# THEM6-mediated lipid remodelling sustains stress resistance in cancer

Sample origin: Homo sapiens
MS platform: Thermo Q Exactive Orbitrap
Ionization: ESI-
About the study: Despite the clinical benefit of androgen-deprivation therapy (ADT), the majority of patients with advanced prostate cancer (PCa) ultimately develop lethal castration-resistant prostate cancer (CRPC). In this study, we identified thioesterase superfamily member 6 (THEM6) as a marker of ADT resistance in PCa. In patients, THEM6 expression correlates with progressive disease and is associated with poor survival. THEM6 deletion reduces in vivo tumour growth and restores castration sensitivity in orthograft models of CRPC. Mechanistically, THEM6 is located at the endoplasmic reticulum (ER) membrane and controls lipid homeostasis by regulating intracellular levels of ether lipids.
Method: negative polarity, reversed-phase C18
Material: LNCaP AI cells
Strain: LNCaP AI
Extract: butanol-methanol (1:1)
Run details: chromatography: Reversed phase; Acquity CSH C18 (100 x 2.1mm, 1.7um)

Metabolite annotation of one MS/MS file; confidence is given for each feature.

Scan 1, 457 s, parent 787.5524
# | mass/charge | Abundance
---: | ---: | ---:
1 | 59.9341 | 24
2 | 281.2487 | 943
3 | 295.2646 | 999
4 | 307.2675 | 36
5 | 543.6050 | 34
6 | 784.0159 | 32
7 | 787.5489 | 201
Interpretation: C43H80O10P-; most likely C43H81O10P as [M-H]-. No structure assigned. Class: Glycerophospholipids. Confidence 1.00.
Peak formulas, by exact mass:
- 281.2487: C18H33O2-
- 295.2646: C19H35O2-
- 787.5489: C43H80O10P- (precursor)

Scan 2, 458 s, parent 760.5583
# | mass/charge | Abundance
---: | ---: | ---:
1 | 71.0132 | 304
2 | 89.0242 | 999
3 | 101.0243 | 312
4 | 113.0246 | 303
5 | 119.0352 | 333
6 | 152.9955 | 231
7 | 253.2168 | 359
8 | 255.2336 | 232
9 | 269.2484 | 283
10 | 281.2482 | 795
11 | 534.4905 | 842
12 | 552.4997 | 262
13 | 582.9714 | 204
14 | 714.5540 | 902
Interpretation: The ion is C41H78NO11-. Confidence 0.97.
Peak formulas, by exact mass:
- 71.0132: C3H3O2-
- 89.0242: C3H5O3-
- 101.0243: C4H5O3-
- 113.0246: C5H5O3-
- 119.0352: C4H7O4-
- 253.2168: C16H29O2-
- 255.2336: C16H31O2-
- 269.2484: C17H33O2-
- 281.2482: C18H33O2-
- 534.4905: C34H64NO3-
- 552.4997: C34H66NO4-
- 714.5540: C40H76NO9- (CH2O2 lost)

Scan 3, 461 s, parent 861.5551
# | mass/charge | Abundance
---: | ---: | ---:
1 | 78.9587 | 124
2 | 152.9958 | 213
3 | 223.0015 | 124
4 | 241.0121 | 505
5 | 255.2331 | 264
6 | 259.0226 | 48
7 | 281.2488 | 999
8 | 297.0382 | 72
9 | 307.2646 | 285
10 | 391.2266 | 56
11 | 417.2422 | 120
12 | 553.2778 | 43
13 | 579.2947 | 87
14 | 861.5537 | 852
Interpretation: Head-group and chain ions give phosphatidylinositol: PI 18:1_18:1, C45H83O13P, [M-H]-. Double-bond positions are not determined.
Peak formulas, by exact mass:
- 78.9587: O3P-
- 152.9958: C3H6O5P-
- 223.0015: C6H8O7P-
- 241.0121: C6H10O8P-
- 255.2331: C16H31O2-
- 259.0226: C6H12O9P-
- 281.2488: C18H33O2-
- 297.0382: C9H14O9P-
- 307.2646: C20H35O2-
- 391.2266: C19H36O6P-
- 417.2422: C21H38O6P-
- 553.2778: C25H46O11P-
- 579.2947: C27H48O11P-
- 861.5537: C45H82O13P- (precursor)

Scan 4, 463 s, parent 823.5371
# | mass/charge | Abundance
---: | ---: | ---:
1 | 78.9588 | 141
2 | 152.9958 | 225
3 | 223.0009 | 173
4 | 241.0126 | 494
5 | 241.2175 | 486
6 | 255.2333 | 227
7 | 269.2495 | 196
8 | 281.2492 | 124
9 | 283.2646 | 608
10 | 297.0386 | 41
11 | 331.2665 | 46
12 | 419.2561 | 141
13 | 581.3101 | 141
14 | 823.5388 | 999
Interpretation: Level 3: PI 33:0 | C42H81O13P | [M-H]-.
Peak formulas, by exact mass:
- 78.9588: O3P-
- 152.9958: C3H6O5P-
- 223.0009: C6H8O7P-
- 241.0126: C6H10O8P-
- 241.2175: C15H29O2-
- 255.2333: C16H31O2-
- 269.2495: C17H33O2-
- 281.2492: C18H33O2-
- 283.2646: C18H35O2-
- 297.0386: C9H14O9P-
- 419.2561: C21H40O6P-
- 581.3101: C27H50O11P-
- 823.5388: C42H80O13P- (precursor)

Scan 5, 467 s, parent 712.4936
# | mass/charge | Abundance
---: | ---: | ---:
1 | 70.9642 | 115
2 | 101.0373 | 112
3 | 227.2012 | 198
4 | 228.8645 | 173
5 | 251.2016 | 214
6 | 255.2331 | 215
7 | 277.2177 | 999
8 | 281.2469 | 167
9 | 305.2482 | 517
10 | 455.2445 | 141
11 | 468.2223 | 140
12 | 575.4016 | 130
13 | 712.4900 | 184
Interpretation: C39H71NO8P-; most likely C39H72NO8P as [M-H]-. No structure assigned. Class: Glycerophospholipids. Confidence 0.96.
Peak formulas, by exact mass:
- 227.2012: C14H27O2-
- 251.2016: C16H27O2-
- 255.2331: C16H31O2-
- 277.2177: C18H29O2-
- 305.2482: C20H33O2-
- 455.2445: C23H38NO6P-•
- 712.4900: C39H71NO8P- (precursor)

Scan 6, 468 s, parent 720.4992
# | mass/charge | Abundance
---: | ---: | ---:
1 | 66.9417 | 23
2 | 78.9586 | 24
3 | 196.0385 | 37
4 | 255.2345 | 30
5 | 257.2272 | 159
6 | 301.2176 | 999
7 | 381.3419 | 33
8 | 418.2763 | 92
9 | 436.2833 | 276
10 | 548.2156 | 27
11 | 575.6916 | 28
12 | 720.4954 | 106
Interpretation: C41H71NO7P-; most likely C41H72NO7P as [M-H]-. No structure assigned. Class: Glycerophospholipids. Confidence 0.99.
Peak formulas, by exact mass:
- 257.2272: C19H29-
- 301.2176: C20H29O2-
- 436.2833: C21H43NO6P-
- 720.4954: C41H71NO7P- (precursor)

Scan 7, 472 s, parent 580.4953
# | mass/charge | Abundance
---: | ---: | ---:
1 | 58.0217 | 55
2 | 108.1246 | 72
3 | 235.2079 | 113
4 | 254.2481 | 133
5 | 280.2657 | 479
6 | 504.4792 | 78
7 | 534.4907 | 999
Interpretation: The ion is C35H66NO5-. Class: Fatty Acyls. Confidence 1.00.
Peak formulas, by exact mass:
- 235.2079: C16H27O-
- 280.2657: C18H34NO-
- 504.4792: C33H62NO2- (C2H4O3 lost)
- 534.4907: C34H64NO3- (CH2O2 lost)

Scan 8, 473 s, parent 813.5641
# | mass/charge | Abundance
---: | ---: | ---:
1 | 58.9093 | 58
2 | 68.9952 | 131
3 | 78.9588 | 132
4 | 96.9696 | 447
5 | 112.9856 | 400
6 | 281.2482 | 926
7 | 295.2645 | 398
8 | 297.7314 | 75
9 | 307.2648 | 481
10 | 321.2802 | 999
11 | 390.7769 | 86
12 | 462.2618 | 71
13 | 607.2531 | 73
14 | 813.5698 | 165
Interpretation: C45H82O10P-; most likely C45H83O10P as [M-H]-. No structure assigned. Confidence 0.92.
Peak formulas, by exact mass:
- 78.9588: O3P-
- 96.9696: H2O4P-
- 281.2482: C18H33O2-
- 295.2645: C19H35O2-
- 307.2648: C20H35O2-
- 321.2802: C21H37O2-
- 813.5698: C45H82O10P- (precursor)

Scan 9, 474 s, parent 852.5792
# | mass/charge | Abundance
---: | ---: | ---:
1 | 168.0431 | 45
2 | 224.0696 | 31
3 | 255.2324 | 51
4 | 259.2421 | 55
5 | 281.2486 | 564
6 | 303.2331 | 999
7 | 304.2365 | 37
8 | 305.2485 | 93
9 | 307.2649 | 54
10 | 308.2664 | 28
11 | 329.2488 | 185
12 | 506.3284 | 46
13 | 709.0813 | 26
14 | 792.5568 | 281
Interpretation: phosphatidylcholine; PC 18:1_20:4; C46H82NO8P; [M+HCOO]-.
Peak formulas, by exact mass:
- 168.0431: C4H11NO4P-
- 255.2324: C16H31O2-
- 281.2486: C18H33O2-
- 303.2331: C20H31O2-
- 305.2485: C20H33O2-
- 307.2649: C20H35O2-
- 329.2488: C22H33O2-
- 792.5568: C45H79NO8P- (C2H4O2 lost)

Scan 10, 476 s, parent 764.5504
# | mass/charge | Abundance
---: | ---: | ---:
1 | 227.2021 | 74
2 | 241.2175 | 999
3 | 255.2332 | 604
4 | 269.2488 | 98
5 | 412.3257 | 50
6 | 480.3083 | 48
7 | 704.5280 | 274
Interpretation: Fragments are those of a phosphatidylcholine. Mass fits PC 15:0_16:0, C39H78NO8P, as [M+HCOO]-. The spectrum gives chain length, not branching or attachment site.
Peak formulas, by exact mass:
- 227.2021: C14H27O2-
- 241.2175: C15H29O2-
- 255.2332: C16H31O2-
- 269.2488: C17H33O2-

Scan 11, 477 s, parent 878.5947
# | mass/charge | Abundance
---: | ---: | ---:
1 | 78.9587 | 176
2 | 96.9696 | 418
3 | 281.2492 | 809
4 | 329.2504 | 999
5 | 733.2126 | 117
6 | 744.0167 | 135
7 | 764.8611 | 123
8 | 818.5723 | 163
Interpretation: Lipid: PC 18:1_22:5 (C48H84NO8P, [M+HCOO]-). Chain lengths come from the fragments; sn-positions and double-bond positions are open.
Peak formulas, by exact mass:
- 78.9587: O3P-
- 96.9696: H2O4P-
- 281.2492: C18H33O2-
- 818.5723: C47H81NO8P- (C2H4O2 lost)

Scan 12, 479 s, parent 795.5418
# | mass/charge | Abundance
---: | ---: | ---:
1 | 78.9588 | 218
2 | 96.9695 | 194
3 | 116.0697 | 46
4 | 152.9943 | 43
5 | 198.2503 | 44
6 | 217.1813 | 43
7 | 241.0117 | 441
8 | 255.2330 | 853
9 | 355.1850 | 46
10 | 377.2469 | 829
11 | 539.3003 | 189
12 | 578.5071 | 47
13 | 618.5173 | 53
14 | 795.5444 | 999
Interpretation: The ion is C41H80O12P-. Class: Glycerophospholipids. Confidence 1.00.
Peak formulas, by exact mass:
- 78.9588: O3P-
- 96.9695: H2O4P-
- 217.1813: C12H25O3-
- 241.0117: C6H10O8P-
- 255.2330: C16H31O2-
- 377.2469: C19H38O5P-
- 539.3003: C25H48O10P-
- 795.5444: C41H80O12P- (precursor)

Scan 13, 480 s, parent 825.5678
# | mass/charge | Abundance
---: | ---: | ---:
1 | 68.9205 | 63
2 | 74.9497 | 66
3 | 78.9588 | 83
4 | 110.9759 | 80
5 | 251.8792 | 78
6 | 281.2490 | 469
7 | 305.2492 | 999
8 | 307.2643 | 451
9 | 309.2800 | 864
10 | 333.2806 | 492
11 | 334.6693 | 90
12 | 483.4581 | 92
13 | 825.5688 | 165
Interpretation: C46H82O10P-; most likely C46H83O10P as [M-H]-. No structure assigned. Class: Glycerophospholipids. Confidence 0.96.
Peak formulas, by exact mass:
- 78.9588: O3P-
- 281.2490: C18H33O2-
- 305.2492: C20H33O2-
- 307.2643: C20H35O2-
- 309.2800: C20H37O2-
- 333.2806: C22H37O2-
- 483.4581: C34H59O-
- 825.5688: C46H82O10P- (precursor)

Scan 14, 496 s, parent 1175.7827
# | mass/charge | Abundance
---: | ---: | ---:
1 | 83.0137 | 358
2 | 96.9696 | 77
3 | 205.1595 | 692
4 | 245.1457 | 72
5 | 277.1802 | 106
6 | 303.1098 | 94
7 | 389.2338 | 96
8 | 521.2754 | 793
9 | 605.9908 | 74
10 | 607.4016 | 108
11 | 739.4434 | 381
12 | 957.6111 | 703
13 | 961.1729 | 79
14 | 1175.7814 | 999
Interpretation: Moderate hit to Antioxidant 1010, CC(C)(C)c1cc(CCC(=O)OCC(COC(=O)CCc2cc(C(C)(C)C)c(O)c(C(C)(C)C)c2)(COC(=O)CCc2cc(C(C)(C)C)c(O)c(C(C)(C)C)c2)COC(=O)CCc2cc(C(C)(C)C)c(O)c(C(C)(C)C)c2)cc(C(C)(C)C)c1O; C73H108O12 as [M-H]-. The formula is firmer than the structure.
Peak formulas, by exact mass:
- 83.0137: C4H3O2-
- 205.1595: C14H21O-
- 277.1802: C17H25O3-
- 389.2338: C23H33O5-
- 739.4434: C43H63O10-
- 957.6111: C58H85O11-
- 1175.7814: C73H107O12- (precursor)

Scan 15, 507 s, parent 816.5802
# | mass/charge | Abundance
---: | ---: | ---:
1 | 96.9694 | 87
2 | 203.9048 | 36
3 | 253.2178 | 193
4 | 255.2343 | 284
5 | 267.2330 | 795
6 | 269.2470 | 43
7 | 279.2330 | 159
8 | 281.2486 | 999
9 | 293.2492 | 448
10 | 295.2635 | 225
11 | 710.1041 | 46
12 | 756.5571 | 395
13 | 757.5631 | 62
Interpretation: PC 35:2, C43H82NO8P, [M+HCOO]-; phosphatidylcholine by its class-specific fragments.
Peak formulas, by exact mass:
- 96.9694: H2O4P-
- 253.2178: C16H29O2-
- 267.2330: C17H31O2-
- 279.2330: C18H31O2-
- 281.2486: C18H33O2-
- 293.2492: C19H33O2-
- 295.2635: C19H35O2-
- 756.5571: C42H79NO8P- (C2H4O2 lost)

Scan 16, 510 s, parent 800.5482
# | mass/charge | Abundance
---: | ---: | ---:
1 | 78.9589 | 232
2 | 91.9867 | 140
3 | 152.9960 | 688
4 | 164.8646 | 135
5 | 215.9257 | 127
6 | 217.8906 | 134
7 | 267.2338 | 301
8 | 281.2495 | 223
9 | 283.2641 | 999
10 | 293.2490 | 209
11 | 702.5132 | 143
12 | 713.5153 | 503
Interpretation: [M-H]- of PS 18:0_19:2, C43H80NO10P (rule-based lipid annotation). Chain lengths come from the fragments; sn-positions and double-bond positions are open.
Peak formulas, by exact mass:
- 78.9589: O3P-
- 152.9960: C3H6O5P-
- 267.2338: C17H31O2-
- 281.2495: C18H33O2-
- 283.2641: C18H35O2-
- 293.2490: C19H33O2-
- 713.5153: C40H74O8P- (C3H5NO2 lost)

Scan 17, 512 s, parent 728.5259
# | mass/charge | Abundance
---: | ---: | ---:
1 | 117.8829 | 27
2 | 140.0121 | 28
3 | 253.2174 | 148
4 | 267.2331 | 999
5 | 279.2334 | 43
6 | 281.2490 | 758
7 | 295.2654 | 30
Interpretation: phosphatidylethanolamine; PE 17:1_18:1; C40H76NO8P; [M-H]-.
Peak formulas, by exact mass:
- 253.2174: C16H29O2-
- 267.2331: C17H31O2-
- 279.2334: C18H31O2-
- 281.2490: C18H33O2-

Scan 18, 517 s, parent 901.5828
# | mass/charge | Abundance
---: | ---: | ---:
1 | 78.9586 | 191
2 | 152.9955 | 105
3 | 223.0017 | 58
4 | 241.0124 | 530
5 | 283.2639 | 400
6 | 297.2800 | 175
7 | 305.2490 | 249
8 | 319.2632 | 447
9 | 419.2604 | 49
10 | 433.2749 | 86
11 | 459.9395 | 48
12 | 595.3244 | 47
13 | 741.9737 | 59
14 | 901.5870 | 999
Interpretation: [M-H]- of PI 39:3, C48H87O13P (rule-based lipid annotation). Sum composition; the individual chains are not resolved.
Peak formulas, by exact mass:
- 78.9586: O3P-
- 152.9955: C3H6O5P-
- 223.0017: C6H8O7P-
- 241.0124: C6H10O8P-
- 283.2639: C18H35O2-
- 297.2800: C19H37O2-
- 305.2490: C20H33O2-
- 419.2604: C28H35O3-
- 433.2749: C29H37O3-
- 595.3244: C28H52O11P-
- 901.5870: C48H86O13P- (precursor)

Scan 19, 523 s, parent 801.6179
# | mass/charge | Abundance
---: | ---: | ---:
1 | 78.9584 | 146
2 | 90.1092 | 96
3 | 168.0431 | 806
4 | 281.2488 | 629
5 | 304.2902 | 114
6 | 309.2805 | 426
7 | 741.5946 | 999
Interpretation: Fragments are those of a sphingomyelin. Mass fits SM 38:2;O2, C43H85N2O6P, as [M+HCOO]-.
Peak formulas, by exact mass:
- 78.9584: O3P-
- 168.0431: C4H11NO4P-
- 281.2488: C18H33O2-
- 309.2805: C20H37O2-
- 741.5946: C42H82N2O6P- (C2H4O2 lost)

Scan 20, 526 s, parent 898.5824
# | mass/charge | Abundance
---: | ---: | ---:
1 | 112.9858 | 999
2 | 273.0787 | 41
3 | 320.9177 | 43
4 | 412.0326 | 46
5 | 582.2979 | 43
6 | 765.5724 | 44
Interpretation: The ion is C46H86NNaO12P-. This ion alone may not settle the call. Confidence 0.91.
Peak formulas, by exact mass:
- 112.9858: C2H2NaO4-

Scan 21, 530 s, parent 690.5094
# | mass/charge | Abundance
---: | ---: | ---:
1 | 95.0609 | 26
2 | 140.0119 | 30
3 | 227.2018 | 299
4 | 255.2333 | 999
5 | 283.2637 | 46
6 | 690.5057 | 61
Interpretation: Head-group and chain ions give phosphatidylethanolamine: PE 16:0_16:0, C37H74NO8P, [M-H]-.
Peak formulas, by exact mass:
- 227.2018: C14H27O2-
- 255.2333: C16H31O2-
- 283.2637: C18H35O2-
- 690.5057: C37H73NO8P- (precursor)

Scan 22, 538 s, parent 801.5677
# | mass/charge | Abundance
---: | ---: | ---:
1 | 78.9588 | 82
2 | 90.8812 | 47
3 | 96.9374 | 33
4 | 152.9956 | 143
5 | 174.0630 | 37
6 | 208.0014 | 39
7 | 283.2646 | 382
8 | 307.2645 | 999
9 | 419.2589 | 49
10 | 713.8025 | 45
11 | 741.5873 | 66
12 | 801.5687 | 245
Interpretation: PG 18:0_20:2, C44H83O10P, [M-H]-; phosphatidylglycerol (or its isomer BMP) by its class-specific fragments.
Peak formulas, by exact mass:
- 78.9588: O3P-
- 152.9956: C3H6O5P-
- 283.2646: C18H35O2-
- 307.2645: C20H35O2-
- 419.2589: C28H35O3-
- 801.5687: C44H82O10P- (precursor)

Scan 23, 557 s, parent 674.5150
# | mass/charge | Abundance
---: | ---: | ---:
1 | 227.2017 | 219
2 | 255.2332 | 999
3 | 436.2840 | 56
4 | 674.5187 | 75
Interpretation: The ion is C37H73NO7P-. Class: Glycerophospholipids. Confidence 0.95.
Peak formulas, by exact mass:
- 227.2017: C14H27O2-
- 255.2332: C16H31O2-
- 436.2840: C21H43NO6P-
- 674.5187: C37H73NO7P- (precursor)

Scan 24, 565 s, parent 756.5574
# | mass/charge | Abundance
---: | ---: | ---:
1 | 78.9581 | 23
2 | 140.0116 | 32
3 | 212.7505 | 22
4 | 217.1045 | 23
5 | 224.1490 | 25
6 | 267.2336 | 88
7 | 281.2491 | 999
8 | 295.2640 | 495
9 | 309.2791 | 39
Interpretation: Level 3: PE 18:1_19:1 | C42H80NO8P | [M-H]-.
Peak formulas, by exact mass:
- 267.2336: C17H31O2-
- 281.2491: C18H33O2-
- 295.2640: C19H35O2-

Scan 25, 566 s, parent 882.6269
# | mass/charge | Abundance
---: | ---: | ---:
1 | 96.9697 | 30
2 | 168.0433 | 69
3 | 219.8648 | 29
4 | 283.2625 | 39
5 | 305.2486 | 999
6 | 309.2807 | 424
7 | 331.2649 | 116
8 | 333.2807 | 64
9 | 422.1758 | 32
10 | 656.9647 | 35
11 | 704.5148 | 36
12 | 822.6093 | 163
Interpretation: C49H89NO10P-; most likely C48H88NO8P as [M+HCOO]-. No structure assigned. Class: Glycerophospholipids. Confidence 0.99.
Peak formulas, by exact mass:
- 168.0433: C4H11NO4P-
- 305.2486: C20H33O2-
- 309.2807: C20H37O2-
- 331.2649: C22H35O2-
- 333.2807: C22H37O2-

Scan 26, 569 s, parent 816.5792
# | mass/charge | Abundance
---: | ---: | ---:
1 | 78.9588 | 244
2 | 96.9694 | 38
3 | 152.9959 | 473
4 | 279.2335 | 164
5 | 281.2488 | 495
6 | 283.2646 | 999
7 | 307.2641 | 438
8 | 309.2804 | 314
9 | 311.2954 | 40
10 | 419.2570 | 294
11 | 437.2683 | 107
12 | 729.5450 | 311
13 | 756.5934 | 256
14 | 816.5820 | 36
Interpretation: Level 3: PS 18:0_20:1 | C44H84NO10P | [M-H]-. Double-bond positions are not determined.
Peak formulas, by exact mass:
- 78.9588: O3P-
- 152.9959: C3H6O5P-
- 279.2335: C18H31O2-
- 281.2488: C18H33O2-
- 283.2646: C18H35O2-
- 307.2641: C20H35O2-
- 309.2804: C20H37O2-
- 419.2570: C21H40O6P-
- 437.2683: C21H42O7P-
- 729.5450: C41H78O8P- (C3H5NO2 lost)
- 816.5820: C44H83NO10P- (precursor)

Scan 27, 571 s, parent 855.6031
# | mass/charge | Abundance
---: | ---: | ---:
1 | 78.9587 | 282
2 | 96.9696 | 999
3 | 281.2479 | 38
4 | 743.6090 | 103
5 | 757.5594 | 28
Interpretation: Unknown.

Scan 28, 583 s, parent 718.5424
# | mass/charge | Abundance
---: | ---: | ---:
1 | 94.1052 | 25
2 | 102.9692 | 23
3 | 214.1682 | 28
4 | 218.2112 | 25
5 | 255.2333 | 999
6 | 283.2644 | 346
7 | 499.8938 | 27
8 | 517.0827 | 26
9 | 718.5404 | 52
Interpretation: C39H77NO8P-; most likely C39H78NO8P as [M-H]-. No structure assigned. Class: Glycerophospholipids. Confidence 0.93.
Peak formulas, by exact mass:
- 255.2333: C16H31O2-
- 283.2644: C18H35O2-
- 718.5404: C39H77NO8P- (precursor)

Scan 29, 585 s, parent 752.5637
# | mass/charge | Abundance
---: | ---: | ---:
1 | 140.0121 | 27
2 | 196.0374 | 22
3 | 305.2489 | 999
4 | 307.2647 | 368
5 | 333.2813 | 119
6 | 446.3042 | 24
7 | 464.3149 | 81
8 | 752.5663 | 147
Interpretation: C43H79NO7P-; most likely C43H80NO7P as [M-H]-. No structure assigned. Class: Glycerophospholipids. Confidence 0.99.
Peak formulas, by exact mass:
- 305.2489: C20H33O2-
- 307.2647: C20H35O2-
- 333.2813: C22H37O2-
- 464.3149: C23H47NO6P-
- 752.5663: C43H79NO7P- (precursor)

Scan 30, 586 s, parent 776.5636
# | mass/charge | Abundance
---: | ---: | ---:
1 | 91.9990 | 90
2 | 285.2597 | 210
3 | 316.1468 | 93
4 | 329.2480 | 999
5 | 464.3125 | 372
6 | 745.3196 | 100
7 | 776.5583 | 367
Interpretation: C45H79NO7P-; most likely C45H80NO7P as [M-H]-. No structure assigned. Confidence 0.99.
Peak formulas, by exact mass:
- 91.9990: CH2NO4-
- 285.2597: C21H33-
- 329.2480: C22H33O2-
- 776.5583: C45H79NO7P- (precursor)

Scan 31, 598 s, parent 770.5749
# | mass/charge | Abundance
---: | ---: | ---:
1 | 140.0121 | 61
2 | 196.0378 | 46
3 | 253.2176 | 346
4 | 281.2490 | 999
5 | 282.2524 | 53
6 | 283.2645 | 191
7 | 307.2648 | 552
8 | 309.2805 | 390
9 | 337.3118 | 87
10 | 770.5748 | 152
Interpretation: Lipid: PE 38:2 (C43H82NO8P, [M-H]-).
Peak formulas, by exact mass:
- 140.0121: C2H7NO4P-
- 196.0378: C5H11NO5P-
- 253.2176: C16H29O2-
- 281.2490: C18H33O2-
- 283.2645: C18H35O2-
- 307.2648: C20H35O2-
- 309.2805: C20H37O2-
- 337.3118: C22H41O2-
- 770.5748: C43H81NO8P- (precursor)

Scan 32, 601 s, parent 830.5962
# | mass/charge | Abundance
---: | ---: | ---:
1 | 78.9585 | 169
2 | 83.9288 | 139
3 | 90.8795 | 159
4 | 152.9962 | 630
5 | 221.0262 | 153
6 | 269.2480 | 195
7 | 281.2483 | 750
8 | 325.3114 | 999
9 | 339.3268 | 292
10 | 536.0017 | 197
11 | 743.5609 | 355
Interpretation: Head-group and chain ions give phosphatidylserine: PS 18:1_21:0, C45H86NO10P, [M-H]-.
Peak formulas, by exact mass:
- 78.9585: O3P-
- 152.9962: C3H6O5P-
- 269.2480: C17H33O2-
- 281.2483: C18H33O2-
- 325.3114: C21H41O2-
- 339.3268: C22H43O2-
- 743.5609: C42H80O8P- (C3H5NO2 lost)

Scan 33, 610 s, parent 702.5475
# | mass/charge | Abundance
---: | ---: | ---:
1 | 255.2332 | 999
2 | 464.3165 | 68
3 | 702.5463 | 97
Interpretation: The ion is C39H77NO7P-. Class: Glycerophospholipids. Confidence 0.99.
Peak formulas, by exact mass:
- 255.2332: C16H31O2-
- 464.3165: C23H47NO6P-
- 702.5463: C39H77NO7P- (precursor)
